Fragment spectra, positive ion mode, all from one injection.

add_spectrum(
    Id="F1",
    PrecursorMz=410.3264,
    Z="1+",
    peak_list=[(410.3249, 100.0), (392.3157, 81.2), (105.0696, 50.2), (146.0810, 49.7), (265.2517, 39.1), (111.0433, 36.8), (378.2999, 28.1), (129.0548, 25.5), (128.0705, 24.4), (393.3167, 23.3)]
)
Composition C24H44NO4+; not identified further. Estimated probability 0.99. RT 8.9 min.
Assigned peaks: 105.0696 C8H9+; 111.0433 C6H7O2+; 128.0705 C6H10NO2+; 129.0548 C6H9O3+; 146.0810 C6H12NO3+; 265.2517 C18H33O+; 378.2999 C23H40NO3+ loss of CH4O; 392.3157 C24H42NO3+ loss of H2O; 410.3249 C24H44NO4+ precursor

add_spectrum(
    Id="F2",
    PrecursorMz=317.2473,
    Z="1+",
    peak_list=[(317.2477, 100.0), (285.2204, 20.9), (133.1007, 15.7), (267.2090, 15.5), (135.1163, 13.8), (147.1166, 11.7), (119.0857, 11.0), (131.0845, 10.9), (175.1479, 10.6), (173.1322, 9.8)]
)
Composition C21H33O2+; not identified further. Estimated probability 0.99. RT 8.9 min.
Assigned peaks: 119.0857 C9H11+; 131.0845 C10H11+; 133.1007 C10H13+; 135.1163 C10H15+; 147.1166 C11H15+; 173.1322 C13H17+; 175.1479 C13H19+; 267.2090 C20H27+ loss of CH6O2; 285.2204 C20H29O+ loss of CH4O; 317.2477 C21H33O2+ precursor

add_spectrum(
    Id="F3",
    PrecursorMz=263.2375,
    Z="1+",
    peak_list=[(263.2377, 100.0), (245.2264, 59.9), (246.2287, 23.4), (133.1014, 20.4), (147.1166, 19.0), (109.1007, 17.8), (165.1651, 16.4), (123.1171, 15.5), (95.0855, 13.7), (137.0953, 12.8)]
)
Composition C18H31O+; not identified further. Possibly formed in the source. Estimated probability 1.00. RT 8.1 min.
Assigned peaks: 95.0855 C7H11+; 109.1007 C8H13+; 123.1171 C9H15+; 133.1014 C10H13+; 137.0953 C9H13O+; 147.1166 C11H15+; 245.2264 C18H29+ loss of H2O; 263.2377 C18H31O+ precursor

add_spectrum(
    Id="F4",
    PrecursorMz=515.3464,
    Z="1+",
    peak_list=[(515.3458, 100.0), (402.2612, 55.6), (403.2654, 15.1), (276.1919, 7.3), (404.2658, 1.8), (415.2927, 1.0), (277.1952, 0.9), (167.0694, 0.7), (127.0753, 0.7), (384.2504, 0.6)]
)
Composition C28H48N2NaO5+; not identified further. Likely class: Carboxylic acids and derivatives. Another ion of the same compound would help confirm this. Estimated probability 0.95. RT 6.4 min.
Assigned peaks: 276.1919 C15H27NNaO2+; 515.3458 C28H48N2NaO5+ precursor

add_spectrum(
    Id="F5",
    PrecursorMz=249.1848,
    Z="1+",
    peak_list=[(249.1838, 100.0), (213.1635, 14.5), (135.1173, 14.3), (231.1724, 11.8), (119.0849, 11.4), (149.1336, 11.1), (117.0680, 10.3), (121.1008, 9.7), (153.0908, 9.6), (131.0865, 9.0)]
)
Composition C16H25O2+; not identified further. Estimated probability 1.00. RT 5.8 min.
Assigned peaks: 119.0849 C9H11+; 121.1008 C9H13+; 131.0865 C10H11+; 135.1173 C10H15+; 153.0908 C9H13O2+ loss of C7H12; 213.1635 C16H21+ loss of 2 H2O; 249.1838 C16H25O2+ precursor

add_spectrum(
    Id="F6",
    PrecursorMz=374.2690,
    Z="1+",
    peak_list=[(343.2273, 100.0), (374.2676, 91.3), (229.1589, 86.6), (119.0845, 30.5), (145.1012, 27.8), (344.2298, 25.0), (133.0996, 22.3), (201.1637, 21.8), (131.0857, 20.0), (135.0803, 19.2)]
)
Composition C23H36NO3+; not identified further. Estimated probability 0.98. RT 6.0 min.
Assigned peaks: 119.0845 C9H11+; 131.0857 C10H11+; 135.0803 C9H11O+; 145.1012 C11H13+; 201.1637 C15H21+; 229.1589 C16H21O+; 343.2273 C22H31O3+ loss of CH5N; 374.2676 C23H36NO3+ precursor

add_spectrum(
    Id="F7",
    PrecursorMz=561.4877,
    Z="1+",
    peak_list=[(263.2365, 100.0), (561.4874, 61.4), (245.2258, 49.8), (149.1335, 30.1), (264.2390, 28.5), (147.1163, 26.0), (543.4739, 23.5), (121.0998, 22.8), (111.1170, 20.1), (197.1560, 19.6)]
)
Composition C36H65O4+; not identified further. Likely class: Fatty Acyls. Estimated probability 1.00. RT 8.2 min.
Assigned peaks: 111.1170 C8H15+; 147.1163 C11H15+; 149.1335 C11H17+; 245.2258 C18H29+; 263.2365 C18H31O+; 543.4739 C36H63O3+ loss of H2O; 561.4874 C36H65O4+ precursor

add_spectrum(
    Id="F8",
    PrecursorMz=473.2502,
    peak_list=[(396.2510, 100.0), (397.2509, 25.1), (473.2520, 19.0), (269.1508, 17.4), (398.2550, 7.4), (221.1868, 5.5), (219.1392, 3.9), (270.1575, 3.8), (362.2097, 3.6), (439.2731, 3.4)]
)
No annotation. RT 6.0 min.

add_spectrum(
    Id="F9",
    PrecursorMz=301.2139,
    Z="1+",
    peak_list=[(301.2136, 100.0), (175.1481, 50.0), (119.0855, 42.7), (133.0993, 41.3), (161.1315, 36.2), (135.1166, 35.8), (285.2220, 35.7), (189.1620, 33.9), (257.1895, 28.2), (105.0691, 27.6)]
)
C18H30NaO2+; most likely C18H30O2 as [M+Na]+. No structure assigned. Estimated probability 0.90. RT 7.6 min.
Assigned peaks: 105.0691 C8H9+; 119.0855 C9H11+; 135.1166 C10H15+; 161.1315 C12H17+; 175.1481 C13H19+; 301.2136 C18H30NaO2+ precursor

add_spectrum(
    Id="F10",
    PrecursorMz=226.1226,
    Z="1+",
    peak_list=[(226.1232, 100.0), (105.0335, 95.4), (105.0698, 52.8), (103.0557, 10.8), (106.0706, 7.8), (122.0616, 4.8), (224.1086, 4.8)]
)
Composition C15H16NO+; not identified further. Estimated probability 1.00. RT 3.3 min.
Assigned peaks: 105.0335 C7H5O+; 105.0698 C8H9+; 226.1232 C15H16NO+ precursor

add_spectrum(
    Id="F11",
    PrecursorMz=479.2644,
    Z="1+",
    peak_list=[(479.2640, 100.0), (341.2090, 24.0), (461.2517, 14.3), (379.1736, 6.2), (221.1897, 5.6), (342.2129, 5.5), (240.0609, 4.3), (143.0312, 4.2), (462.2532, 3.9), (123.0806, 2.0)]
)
C24H40NaO8+; most likely C24H40O8 as [M+Na]+. No structure assigned. Estimated probability 0.90. RT 6.6 min.
Assigned peaks: 123.0806 C8H11O+; 143.0312 C4H8NaO4+; 221.1897 C15H25O+; 379.1736 C18H28NaO7+; 461.2517 C24H38NaO7+ loss of H2O; 479.2640 C24H40NaO8+ precursor

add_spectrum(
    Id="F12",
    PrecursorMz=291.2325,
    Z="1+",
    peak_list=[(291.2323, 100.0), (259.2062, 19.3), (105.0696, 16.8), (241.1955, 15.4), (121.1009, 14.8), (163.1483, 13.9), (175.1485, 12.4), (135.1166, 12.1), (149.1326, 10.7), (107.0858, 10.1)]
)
Tentative composition C19H31O2+. Estimated probability 0.80. RT 8.5 min.
Assigned peaks: 105.0696 C8H9+; 107.0858 C8H11+; 121.1009 C9H13+; 135.1166 C10H15+; 149.1326 C11H17+; 163.1483 C12H19+; 175.1485 C13H19+; 241.1955 C18H25+ loss of CH6O2; 259.2062 C18H27O+ loss of CH4O; 291.2323 C19H31O2+ precursor

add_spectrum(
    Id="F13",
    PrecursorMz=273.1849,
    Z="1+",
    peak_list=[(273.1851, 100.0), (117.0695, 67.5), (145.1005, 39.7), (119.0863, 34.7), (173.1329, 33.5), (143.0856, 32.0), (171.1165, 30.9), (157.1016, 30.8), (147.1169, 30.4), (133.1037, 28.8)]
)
Composition C18H25O2+; not identified further. Estimated probability 1.00. RT 4.4 min.
Assigned peaks: 117.0695 C9H9+; 119.0863 C9H11+; 143.0856 C11H11+; 145.1005 C11H13+; 147.1169 C11H15+; 157.1016 C12H13+; 171.1165 C13H15+; 173.1329 C13H17+; 273.1851 C18H25O2+ precursor

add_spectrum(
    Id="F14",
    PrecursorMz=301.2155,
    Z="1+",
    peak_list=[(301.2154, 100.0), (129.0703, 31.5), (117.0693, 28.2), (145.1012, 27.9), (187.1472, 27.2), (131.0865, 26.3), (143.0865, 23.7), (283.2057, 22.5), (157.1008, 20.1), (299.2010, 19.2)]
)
Composition C20H29O2+; not identified further. Estimated probability 1.00. RT 5.1 min.
Assigned peaks: 117.0693 C9H9+; 129.0703 C10H9+; 131.0865 C10H11+; 143.0865 C11H11+; 145.1012 C11H13+; 157.1008 C12H13+; 187.1472 C14H19+; 283.2057 C20H27O+ loss of H2O; 301.2154 C20H29O2+ precursor

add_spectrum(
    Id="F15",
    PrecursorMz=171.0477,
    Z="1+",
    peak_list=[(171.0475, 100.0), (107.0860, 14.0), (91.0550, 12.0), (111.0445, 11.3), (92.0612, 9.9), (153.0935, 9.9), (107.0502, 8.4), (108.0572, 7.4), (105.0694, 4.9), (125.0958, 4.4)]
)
C8H11O2S+; most likely C8H10O2S as [M+H]+. No structure assigned. Estimated probability 0.94. RT 2.9 min.
Possible structures for C8H10O2S [M+H]+ (probability): methyl p-tolyl sulfone, Cc1ccc(S(C)(=O)=O)cc1: 34%; 1-methyl-2-methylsulfonylbenzene, Cc1ccccc1S(C)(=O)=O: 7%; something else: 59%
Assigned peaks: 91.0550 C7H7+ loss of CH4O2S; 92.0612 C7H8+•; 105.0694 C8H9+ loss of H2O2S; 107.0502 C7H7O+ loss of CH4OS; 107.0860 C8H11+ loss of O2S; 108.0572 C7H8O+•; 111.0445 C6H7O2+ loss of C2H4S; 171.0475 C8H11O2S+ precursor

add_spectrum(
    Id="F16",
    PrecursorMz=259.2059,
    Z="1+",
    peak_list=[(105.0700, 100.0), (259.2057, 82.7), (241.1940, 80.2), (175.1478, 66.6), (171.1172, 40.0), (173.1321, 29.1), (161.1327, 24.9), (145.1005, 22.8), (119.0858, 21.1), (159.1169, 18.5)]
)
Composition C18H27O+; not identified further. Likely class: Fatty Acyls. Estimated probability 1.00. RT 6.9 min.
Assigned peaks: 105.0700 C8H9+; 119.0858 C9H11+; 145.1005 C11H13+; 159.1169 C12H15+; 161.1327 C12H17+ loss of C6H10O; 171.1172 C13H15+ loss of C5H12O; 173.1321 C13H17+ loss of C5H10O; 175.1478 C13H19+ loss of C5H8O; 241.1940 C18H25+ loss of H2O; 259.2057 C18H27O+ precursor

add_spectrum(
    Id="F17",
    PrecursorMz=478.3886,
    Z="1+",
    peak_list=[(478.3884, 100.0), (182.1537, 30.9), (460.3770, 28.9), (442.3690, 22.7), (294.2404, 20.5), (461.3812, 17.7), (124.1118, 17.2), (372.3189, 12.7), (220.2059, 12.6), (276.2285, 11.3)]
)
Tentative composition C29H52NO4+. Estimated probability 0.81. RT 5.4 min.
Assigned peaks: 124.1118 C8H14N+; 182.1537 C11H20NO+; 220.2059 C15H26N+; 442.3690 C29H48NO2+ loss of 2 H2O; 460.3770 C29H50NO3+ loss of H2O; 478.3884 C29H52NO4+ precursor

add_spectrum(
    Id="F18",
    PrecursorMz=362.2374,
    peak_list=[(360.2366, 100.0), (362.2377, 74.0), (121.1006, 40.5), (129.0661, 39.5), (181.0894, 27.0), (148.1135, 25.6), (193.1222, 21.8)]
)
No annotation. RT 5.7 min.

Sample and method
Species: Cyanobacteria
Acquired on: maXis
Title: Cyanobacteria Plate 32 33 34
Tags: cyanobacterial extracts
Accession: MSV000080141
